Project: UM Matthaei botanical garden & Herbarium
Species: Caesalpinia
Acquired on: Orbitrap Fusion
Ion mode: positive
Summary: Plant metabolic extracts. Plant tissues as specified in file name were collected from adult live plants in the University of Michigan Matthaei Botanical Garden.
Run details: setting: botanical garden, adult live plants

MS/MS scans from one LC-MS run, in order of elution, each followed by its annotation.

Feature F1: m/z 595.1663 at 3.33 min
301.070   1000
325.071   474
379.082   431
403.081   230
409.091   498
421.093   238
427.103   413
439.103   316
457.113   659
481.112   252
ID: Ion formula C27H31O15+; adduct and structure open.
Peaks: 481.112: C25H21O10+ loss of C2H10O5; 457.113: C23H21O10+ loss of C4H10O5; 427.103: C22H19O9+ loss of C5H12O6; 325.071: C18H13O6+; 301.070: C16H13O6+

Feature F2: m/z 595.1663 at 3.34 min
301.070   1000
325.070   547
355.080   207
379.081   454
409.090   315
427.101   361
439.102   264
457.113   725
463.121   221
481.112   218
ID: Ion formula C27H31O15+; adduct and structure open.
Peaks: 481.112: C25H21O10+ loss of C2H10O5; 457.113: C23H21O10+ loss of C4H10O5; 427.101: C22H19O9+ loss of C5H12O6; 355.080: C19H15O7+; 325.070: C18H13O6+; 301.070: C16H13O6+

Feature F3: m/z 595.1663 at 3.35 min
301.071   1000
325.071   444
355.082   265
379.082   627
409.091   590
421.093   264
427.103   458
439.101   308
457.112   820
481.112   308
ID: Ion formula C27H31O15+; adduct and structure open.
Peaks: 481.112: C25H21O10+ loss of C2H10O5; 457.112: C23H21O10+ loss of C4H10O5; 427.103: C22H19O9+ loss of C5H12O6; 355.082: C19H15O7+; 325.071: C18H13O6+; 301.071: C16H13O6+
